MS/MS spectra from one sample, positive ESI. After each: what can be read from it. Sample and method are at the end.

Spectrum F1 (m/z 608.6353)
83.0484 9 C5H7O+
97.9103 9
117.0081 9
184.8225 8
239.2323 9
268.3001 100 C18H38N+
286.3105 10 C18H40NO+
340.3577 20 C22H46NO+
343.9082 9
559.6721 9
590.6245 56 C40H80NO+ (H2O lost)
608.6351 11 precursor
Annotation?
C40H82NO2+; most likely C40H81NO2 as [M+H]+. No structure assigned. Likely class: Fatty Acyls.
Structure candidates for C40H81NO2 [M+H]+, most likely first: 0.30 N-[(2S,3R)-3-hydroxyoctadecan-2-yl]docosanamide, CCCCCCCCCCCCCCCCCCCCCC(=O)NC(C)C(O)CCCCCCCCCCCCCCC | 0.05 CCCCCCCCCCCCCCCCCCCCCC(=O)NC(CO)CCCCCCCCCCCCCCCC (in silico) | 0.65 other

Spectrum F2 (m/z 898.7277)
184.0733 100 C5H15NO4P+
349.6576 2
708.6663 2
842.9731 2
Which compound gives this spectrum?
PC 44:2, C52H100NO8P, [M+H]+; phosphatidylcholine by its class-specific fragments.

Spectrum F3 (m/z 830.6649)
184.0732 7 C5H15NO4P+
329.2266 4
389.8343 4
585.6937 4
641.6909 4
689.6448 100 C45H85O4+ (C2H8NO4P lost)
What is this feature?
Ion formula C47H93NO8P+; adduct and structure open. Likely class: Glycerophospholipids.

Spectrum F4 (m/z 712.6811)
59.0493 17 C3H7O+
60.0447 25 C2H6NO+
161.1855 13
184.8508 12
276.3210 12
310.3108 16 C20H40NO+
473.9940 12
535.7277 13
676.6528 22
694.6694 100 C44H88NO4+ (H2O lost)
What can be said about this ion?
C44H90NO5+; most likely C44H89NO5 as [M+H]+. No structure assigned. Likely class: Sphingolipids.

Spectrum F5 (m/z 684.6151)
59.0492 12 C3H7O+
99.0804 16 C6H11O+
380.2589 12
411.3495 100
551.4999 60
612.7033 14
Identity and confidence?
Lipid: TG 38:0 (C41H78O6, [M+NH4]+). Sum composition; the individual chains are not resolved.

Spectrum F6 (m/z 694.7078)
59.0493 8 C3H7O+
61.9242 6
147.9695 7
177.0016 7
300.2520 8
312.3283 8
326.3422 10 C21H44NO+
432.8017 7
676.6964 100 C45H90NO2+ (H2O lost)
Best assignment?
[M+H]+ of Cer 45:0;O2, C45H91NO3.

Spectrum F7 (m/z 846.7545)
69.0700 7 C5H9+
81.0699 33 C6H9+
83.0857 5 C6H11+
93.0702 4
95.0854 16 C7H11+
97.1014 6 C7H13+
109.1010 7 C8H13+
121.1011 20 C9H13+
123.1170 6 C9H15+
135.1170 7 C10H15+
142.1167 4
147.1173 4
147.1696 4
165.0782 15 C9H11NO2+•
180.1020 81 C10H14NO2+
203.1069 5 C13H15O2+
206.1166 9
220.1332 45 C13H18NO2+
234.1492 6 C14H20NO2+
237.2204 7 C16H29O+
311.2589 7 C19H35O3+
339.2888 15 C21H39O3+
547.4732 89 C35H63O4+
549.4871 39 C35H65O4+
573.4855 18
575.5028 100 C37H67O4+
601.5143 17
616.5850 4
What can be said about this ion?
Ion formula C53H100NO6+; adduct and structure open. Likely class: Glycerolipids.

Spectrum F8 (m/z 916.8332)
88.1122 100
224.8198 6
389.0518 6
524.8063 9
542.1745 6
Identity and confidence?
Ion formula C58H110NO6+; adduct and structure open. Likely class: Glycerolipids.

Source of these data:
Sample origin: Homo sapiens
Acquired on: Thermo Q Exactive Orbitrap
Genotype: THEM6 knockout 2 (CRISPR)
Strain: 22Rv1
Material: prostate cancer cells
Extract: butanol-methanol 1:1
Run details: condition: 22rv1_T6_KO2; chromatography: Reversed phase; Acquity CSH C18 (100 x 2.1mm, 1.7um)
Dataset: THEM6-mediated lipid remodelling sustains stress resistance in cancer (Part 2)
